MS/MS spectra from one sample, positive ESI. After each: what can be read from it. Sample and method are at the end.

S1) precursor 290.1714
86.0965,55 = C5H12N+
101.0709,4 = C4H9N2O+
120.0656,17 = C4H10NO3+
129.1023,5 = C6H13N2O+
143.1180,100 = C7H15N2O+
157.1337,14 = C8H17N2O+
159.0762,6 = C6H11N2O3+
171.1129,38 = C8H15N2O2+
173.0922,11 = C7H13N2O3+
173.1285,37 = C8H17N2O2+
177.0870,12 = C6H13N2O4+
185.1285,12 = C9H17N2O2+
187.1077,8 = C8H15N2O3+
187.1436,5 = C9H19N2O2+
191.1028,6 = C7H15N2O4+ loss of C5H9NO
201.1233,12 = C9H17N2O3+ loss of C3H7NO2
215.1391,4
272.1606,12 = C12H22N3O4+ loss of H2O
Interpretation: Ion C12H24N3O5+, likely [M+H]+ of C12H23N3O5; structure open. Confidence 0.97. RT = 1.0 min

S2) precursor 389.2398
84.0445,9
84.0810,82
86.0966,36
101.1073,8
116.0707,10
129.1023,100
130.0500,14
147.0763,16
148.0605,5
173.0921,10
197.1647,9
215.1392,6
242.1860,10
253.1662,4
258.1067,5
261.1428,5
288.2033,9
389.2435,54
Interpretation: Not annotated. RT = 1.0 min

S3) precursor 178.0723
161.0458,48 = C7H5N4O+ loss of NH3
178.0723,100 = C7H8N5O+ precursor
Interpretation: Ion C7H8N5O+, likely [M+H]+ of C7H7N5O; structure open. Confidence 0.90. RT = 1.0 min

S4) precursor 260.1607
84.0445,6 = C4H6NO+
84.0809,31 = C5H10N+
86.0966,56 = C5H12N+
90.0551,4
129.1022,11 = C6H13N2O+
130.0500,5 = C5H8NO3+
143.1180,100 = C7H15N2O+
147.0765,8 = C5H11N2O3+
147.1127,4 = C6H15N2O2+
157.1337,13 = C8H17N2O+
161.0922,31 = C6H13N2O3+ loss of C5H9NO
171.1129,58 = C8H15N2O2+ loss of C3H7NO2
185.1285,10 = C9H17N2O2+ loss of C2H5NO2
214.1077,7 = C10H16NO4+ loss of CH6N2
243.1700,4
260.1614,3 = C11H22N3O4+ precursor
Interpretation: Ion C11H22N3O4+, likely [M+H]+ of C11H21N3O4; structure open. Confidence 0.94. RT = 1.0 min.
Candidates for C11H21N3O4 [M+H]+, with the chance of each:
- Gly-Ile-Ala, CCC(C)C(NC(=O)CN)C(=O)NC(C)C(=O)O 22%
- Gly-Leu-Ala, CC(C)CC(NC(=O)CN)C(=O)NC(C)C(=O)O 6%
- Gly-Ala-Ile, CCC(C)C(NC(=O)C(C)NC(=O)CN)C(=O)O 5%
- not listed 67%

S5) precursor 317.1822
84.0446,16 = C4H6NO+
84.0810,21 = C5H10N+
86.0966,100 = C5H12N+
117.1024,18 = C5H13N2O+
129.1023,41 = C6H13N2O+
130.0499,21 = C5H8NO3+
131.1181,12 = C6H15N2O+
133.0609,20 = C4H9N2O3+
147.0764,26 = C5H11N2O3+
157.1337,33 = C8H17N2O+
186.0876,15 = C7H12N3O3+
187.0714,24 = C7H11N2O4+
200.1030,15 = C8H14N3O3+
201.0872,14 = C8H13N2O4+
204.0981,34 = C7H14N3O4+
211.1081,11 = C10H15N2O3+
228.1344,23 = C10H18N3O3+ loss of C3H7NO2
242.1503,14 = C11H20N3O3+ loss of C2H5NO2
Interpretation: Ion C13H25N4O5+, likely [M+H]+ of C13H24N4O5; structure open. Confidence 0.93. RT = 1.0 min

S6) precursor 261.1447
84.0446,3 = C4H6NO+
86.0966,100 = C5H12N+
102.0550,3 = C4H8NO2+
130.0500,6 = C5H8NO3+
148.0605,23 = C5H10NO4+
261.1447,10 = C11H21N2O5+ precursor
Interpretation: C11H20N2O5, seen as [M+H]+. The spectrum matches Leu-Glu, CC(C)CC(N)C(=O)NC(CCC(=O)O)C(=O)O (MSI level 2). Alternative with the same formula: Isoleucylglutamate (CCC(C)C(N)C(=O)NC(CCC(=O)O)C(=O)O). RT = 1.0 min

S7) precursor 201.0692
84.0445,3 = C4H6NO+
84.0809,4 = C5H10N+
86.0965,1 = C5H12N+
90.0550,3 = C3H8NO2+
114.0370,1
123.0915,1 = C7H11N2+ loss of CH2O2S
129.1021,1 = C6H13N2O+ loss of C2OS
139.0326,1 = C6H7N2S+ loss of C2H6O2
141.0477,1 = C6H9N2S+ loss of C2H4O2
142.0560,5
155.0635,1 = C7H11N2S+ loss of CH2O2
155.0815,4 = C7H11N2O2+ loss of CH2S
168.0352,10 = C7H8N2OS+•
186.0457,14 = C7H10N2O2S+•
201.0693,100 = C8H13N2O2S+ precursor
Interpretation: Ion C8H13N2O2S+, likely [M+H]+ of C8H12N2O2S; structure open. Confidence 0.87. RT = 1.0 min

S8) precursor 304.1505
84.0810,8 = C5H10N+
86.0966,41 = C5H12N+
88.0394,5 = C3H6NO2+
115.0867,6 = C5H11N2O+
127.0866,9 = C6H11N2O+
129.1022,8 = C6H13N2O+
142.0864,11 = C7H12NO2+
144.0657,6 = C6H10NO3+
162.0762,12 = C6H12NO4+
169.0973,10 = C8H13N2O2+
171.1128,5 = C8H15N2O2+
173.0747,7
187.1078,100 = C8H15N2O3+
201.0184,9
205.0823,6 = C7H13N2O5+ loss of C5H9NO
215.1030,21 = C9H15N2O4+ loss of C3H7NO2
219.0293,5
280.9754,15
Interpretation: Ion C12H22N3O6+, likely [M+H]+ of C12H21N3O6; structure open. Confidence 1.00. RT = 1.0 min

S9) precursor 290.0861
86.0966,35
128.1071,4
157.1337,26
173.1286,10
174.0388,100 = C5H5N5NaO+
177.0871,7
185.1285,6
187.1441,5
191.1027,6
201.1234,6
215.1393,4
290.0863,10 = C10H13N5NaO4+ precursor
Interpretation: Ion C10H13N5NaO4+, likely [M+Na]+ of C10H13N5O4; structure open. Confidence 0.98. RT = 1.0 min.
Candidates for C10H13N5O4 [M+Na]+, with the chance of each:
- 2'-Deoxyguanosine, N=c1nc(O)c2ncn(C3CC(O)C(CO)O3)c2[nH]1 36%
- Nc1nc(=O)c2ncn(C3OC(CO)CC3O)c2[nH]1 5%
- not listed 59%

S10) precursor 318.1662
84.0446,8 = C4H6NO+
84.0808,5 = C5H10N+
86.0965,100 = C5H12N+
90.0550,8 = C3H8NO2+
102.0550,11 = C4H8NO2+
134.0448,7 = C4H8NO4+
157.1336,22 = C8H17N2O+
183.1130,7 = C9H15N2O2+
185.1284,18 = C9H17N2O2+
187.0712,15 = C7H11N2O4+
201.0688,5
201.0871,19 = C8H13N2O4+
201.1232,27 = C9H17N2O3+
205.0820,13 = C7H13N2O5+
215.1391,18 = C10H19N2O3+
229.1183,17 = C10H17N2O4+ loss of C3H7NO2
243.1340,9 = C11H19N2O4+ loss of C2H5NO2
Interpretation: Ion C13H24N3O6+, likely [M+H]+ of C13H23N3O6; structure open. Class: Polypeptides. Confidence 1.00. RT = 1.1 min

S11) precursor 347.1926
84.0445,26 = C4H6NO+
84.0810,27 = C5H10N+
86.0966,63 = C5H12N+
101.0710,19 = C4H9N2O+
129.1023,55 = C6H13N2O+
130.0499,74 = C5H8NO3+
131.0816,34 = C5H11N2O2+
141.0660,23 = C6H9N2O2+
143.1180,21 = C7H15N2O+
147.0765,100 = C5H11N2O3+
159.0765,32 = C6H11N2O3+
159.1129,31 = C7H15N2O2+
171.1129,18 = C8H15N2O2+
173.1284,82 = C8H17N2O2+
177.0867,19 = C6H13N2O4+
187.1440,26 = C9H19N2O2+
189.1234,63 = C8H17N2O3+
240.1344,51 = C11H18N3O3+
Interpretation: Ion C14H27N4O6+, likely [M+H]+ of C14H26N4O6; structure open. Confidence 0.99. RT = 1.1 min

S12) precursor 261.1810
84.0445,4 = C4H6NO+
84.0809,3
86.0966,94 = C5H12N+
102.0550,10 = C4H8NO2+
120.0656,7 = C4H10NO3+
130.0500,6 = C5H8NO3+
148.0605,28 = C5H10NO4+
261.1811,100 = C12H25N2O4+ precursor
Interpretation: Composition C12H25N2O4+; not identified further. Class: Carboxylic acids and derivatives. Confidence 0.99. RT = 1.1 min

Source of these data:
Study organism: Coral
Instrument: Q Exactive
Project: Coral Organelles
Keywords: Coral, non-targted metabolomics
MassIVE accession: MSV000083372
